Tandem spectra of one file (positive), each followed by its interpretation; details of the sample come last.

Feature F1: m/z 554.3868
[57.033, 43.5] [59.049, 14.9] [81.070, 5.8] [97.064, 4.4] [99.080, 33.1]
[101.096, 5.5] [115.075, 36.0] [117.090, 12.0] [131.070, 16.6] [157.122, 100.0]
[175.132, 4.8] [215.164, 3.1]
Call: C27H56NO10+; most likely C27H52O10 as [M+NH4]+. No structure assigned. Estimated probability 0.95. Elutes at 1038 s.
Peaks: 175.132 C9H19O3+; 157.122 C9H17O2+; 131.070 C6H11O3+; 117.090 C6H13O2+; 115.075 C6H11O2+; 101.096 C6H13O+; 99.080 C6H11O+; 97.064 C6H9O+; 81.070 C6H9+; 59.049 C3H7O+; 57.033 C3H5O+

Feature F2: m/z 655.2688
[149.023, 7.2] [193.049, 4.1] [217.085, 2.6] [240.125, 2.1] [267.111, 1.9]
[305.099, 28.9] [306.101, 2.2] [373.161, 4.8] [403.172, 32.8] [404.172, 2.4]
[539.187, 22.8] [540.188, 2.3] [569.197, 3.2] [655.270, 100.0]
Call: C33H44NaO12+; most likely C33H44O12 as [M+Na]+. No structure assigned. Estimated probability 0.94. Elutes at 1062 s.
Peaks: 655.270 C33H44NaO12+ (precursor); 569.197 C28H34NaO11+ (loss of C5H10O); 539.187 C27H32NaO10+; 403.172 C20H28NaO7+; 373.161 C19H26NaO6+; 305.099 C14H18NaO6+; 217.085 C13H13O3+; 193.049 C10H9O4+; 149.023 C8H5O3+

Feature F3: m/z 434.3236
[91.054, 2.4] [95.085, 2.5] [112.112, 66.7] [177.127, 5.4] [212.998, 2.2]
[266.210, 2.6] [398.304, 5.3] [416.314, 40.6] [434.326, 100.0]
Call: The ion is C26H44NO4+. Estimated probability 1.00. Elutes at 1046 s.
Peaks: 434.326 C26H44NO4+ (precursor); 416.314 C26H42NO3+ (loss of H2O); 398.304 C26H40NO2+ (loss of 2 H2O); 177.127 C12H17O+; 112.112 C7H14N+

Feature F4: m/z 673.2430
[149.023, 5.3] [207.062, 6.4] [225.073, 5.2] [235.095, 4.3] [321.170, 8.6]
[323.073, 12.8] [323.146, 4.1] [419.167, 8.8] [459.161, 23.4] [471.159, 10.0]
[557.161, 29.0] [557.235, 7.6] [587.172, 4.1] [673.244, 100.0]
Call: C32H42NaO14+; most likely C32H42O14 as [M+Na]+. No structure assigned. Estimated probability 0.94. Elutes at 1049 s.
Peaks: 673.244 C32H42NaO14+ (precursor); 587.172 C27H32NaO13+ (loss of C5H10O); 557.161 C26H30NaO12+; 459.161 C22H28NaO9+; 419.167 C20H28NaO8+; 323.146 C15H24NaO6+; 323.073 C13H16NaO8+; 321.170 C18H25O5+; 235.095 C13H15O4+; 225.073 C9H14NaO5+; 207.062 C9H12NaO4+; 149.023 C8H5O3+

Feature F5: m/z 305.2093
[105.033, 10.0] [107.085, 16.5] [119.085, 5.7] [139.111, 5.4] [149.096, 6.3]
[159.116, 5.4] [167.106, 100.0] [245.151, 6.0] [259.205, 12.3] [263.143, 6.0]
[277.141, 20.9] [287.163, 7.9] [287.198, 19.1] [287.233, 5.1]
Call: C19H29O3+; most likely C19H28O3 as [M+H]+. No structure assigned. Estimated probability 0.90. Elutes at 1034 s.
Peaks: 259.205 C18H27O+ (loss of CH2O2); 167.106 C10H15O2+; 159.116 C12H15+; 149.096 C10H13O+; 139.111 C9H15O+; 119.085 C9H11+; 107.085 C8H11+; 105.033 C7H5O+
Possible structures for C19H28O3 [M+H]+ (probability): 11-Ketoandrosterone, CC12CC(=O)C3C(CCC4CC(O)CCC43C)C1CCC2=O: 0.24; none of these: 0.76

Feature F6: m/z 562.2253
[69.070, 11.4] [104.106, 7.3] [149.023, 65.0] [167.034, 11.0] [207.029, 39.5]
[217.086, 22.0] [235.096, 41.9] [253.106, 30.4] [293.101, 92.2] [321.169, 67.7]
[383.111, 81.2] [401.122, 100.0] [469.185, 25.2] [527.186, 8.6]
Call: C28H36NO11+; most likely C28H32O11 as [M+NH4]+. No structure assigned. Estimated probability 0.93. Elutes at 1028 s.
Peaks: 469.185 C26H29O8+ (loss of C2H7NO3); 401.122 C21H21O8+; 383.111 C21H19O7+; 321.169 C18H25O5+; 293.101 C15H17O6+; 253.106 C13H17O5+; 235.096 C13H15O4+; 217.086 C13H13O3+; 207.029 C10H7O5+; 167.034 C8H7O4+; 149.023 C8H5O3+; 69.070 C5H9+

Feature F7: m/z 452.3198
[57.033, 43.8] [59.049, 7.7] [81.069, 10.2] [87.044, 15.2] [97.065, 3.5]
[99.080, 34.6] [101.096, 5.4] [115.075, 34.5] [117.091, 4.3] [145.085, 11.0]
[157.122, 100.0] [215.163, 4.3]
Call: C22H46NO8+; most likely C22H42O8 as [M+NH4]+. No structure assigned. Estimated probability 0.96. Elutes at 1061 s.
Peaks: 215.163 C12H23O3+; 157.122 C9H17O2+; 145.085 C7H13O3+; 117.091 C6H13O2+; 115.075 C6H11O2+; 101.096 C6H13O+; 99.080 C6H11O+; 87.044 C4H7O2+; 81.069 C6H9+; 59.049 C3H7O+; 57.033 C3H5O+

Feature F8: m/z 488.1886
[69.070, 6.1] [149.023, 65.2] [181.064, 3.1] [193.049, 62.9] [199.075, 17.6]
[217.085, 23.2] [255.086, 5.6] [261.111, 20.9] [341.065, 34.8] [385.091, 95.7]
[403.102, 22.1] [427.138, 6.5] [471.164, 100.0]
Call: C25H30NO9+; most likely C25H26O9 as [M+NH4]+. No structure assigned. Estimated probability 0.95. Elutes at 1065 s.
Peaks: 471.164 C25H27O9+ (loss of NH3); 427.138 C23H23O8+ (loss of C2H7NO); 403.102 C20H19O9+ (loss of C5H11N); 385.091 C20H17O8+; 341.065 C18H13O7+; 261.111 C15H17O4+; 255.086 C12H15O6+; 217.085 C13H13O3+; 199.075 C13H11O2+; 193.049 C10H9O4+; 149.023 C8H5O3+; 69.070 C5H9+

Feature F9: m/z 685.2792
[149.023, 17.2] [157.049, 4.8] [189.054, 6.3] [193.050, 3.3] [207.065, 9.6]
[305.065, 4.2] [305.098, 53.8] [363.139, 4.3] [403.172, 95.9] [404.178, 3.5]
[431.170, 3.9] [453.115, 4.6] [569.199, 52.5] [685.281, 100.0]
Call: C34H46NaO13+; most likely C34H46O13 as [M+Na]+. No structure assigned. Estimated probability 0.94. Elutes at 1042 s.
Peaks: 685.281 C34H46NaO13+ (precursor); 569.199 C28H34NaO11+; 453.115 C22H22NaO9+; 431.170 C23H27O8+; 403.172 C20H28NaO7+; 305.098 C14H18NaO6+; 305.065 C15H13O7+; 207.065 C11H11O4+; 189.054 C11H9O3+; 157.049 C7H9O4+; 149.023 C8H5O3+

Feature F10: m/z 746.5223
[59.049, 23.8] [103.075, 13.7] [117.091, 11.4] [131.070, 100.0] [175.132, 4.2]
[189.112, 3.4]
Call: C36H76NO14+; most likely C36H72O14 as [M+NH4]+. No structure assigned. Estimated probability 0.94. Elutes at 1052 s.
Peaks: 175.132 C9H19O3+; 131.070 C6H11O3+; 117.091 C6H13O2+; 103.075 C5H11O2+; 59.049 C3H7O+
Possible structures for C36H72O14 [M+NH4]+ (probability): CC(O)COC(C)COC(C)COC(C)COC(C)COC(C)COC(C)COC(C)COC(C)COC(C)COC(C)COCCC(=O)O: 0.16; none of these: 0.84

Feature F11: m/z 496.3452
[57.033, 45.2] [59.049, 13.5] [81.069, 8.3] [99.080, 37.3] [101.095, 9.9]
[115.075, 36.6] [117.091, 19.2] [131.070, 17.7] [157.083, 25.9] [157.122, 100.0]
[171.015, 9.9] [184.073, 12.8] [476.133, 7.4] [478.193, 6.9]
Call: C24H50NO9+; most likely C24H46O9 as [M+NH4]+. No structure assigned. Estimated probability 0.94. Elutes at 1032 s.
Peaks: 184.073 C9H12O4+•; 157.122 C9H17O2+; 131.070 C6H11O3+; 117.091 C6H13O2+; 115.075 C6H11O2+; 101.095 C6H13O+; 99.080 C6H11O+; 81.069 C6H9+; 59.049 C3H7O+; 57.033 C3H5O+

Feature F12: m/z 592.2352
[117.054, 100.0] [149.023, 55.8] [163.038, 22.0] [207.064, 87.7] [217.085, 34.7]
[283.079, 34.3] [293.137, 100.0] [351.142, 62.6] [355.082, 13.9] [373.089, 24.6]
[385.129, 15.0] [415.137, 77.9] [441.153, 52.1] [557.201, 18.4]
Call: C29H38NO12+; most likely C29H34O12 as [M+NH4]+. No structure assigned. Estimated probability 0.93. Elutes at 1040 s.
Peaks: 557.201 C29H33O11+ (loss of H2O + NH3); 441.153 C24H25O8+; 415.137 C22H23O8+; 351.142 C18H23O7+; 293.137 C16H21O5+; 217.085 C13H13O3+; 207.064 C11H11O4+; 163.038 C9H7O3+; 149.023 C8H5O3+; 117.054 C5H9O3+

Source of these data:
Source given for the study: environmental samples
MS platform: LTQ Orbitrap Elite
Study design: Bulk seawater dissolved organic matter from a diatom bloom time series (SeaScape2019 Bloom 1+2) was profiled by non-targeted metabolomics. Samples were collected on successive days, with blanks and QC runs.
Extract: solid phase extraction, PPL 200 mg
Material: bulk seawater dissolved organic matter
Study: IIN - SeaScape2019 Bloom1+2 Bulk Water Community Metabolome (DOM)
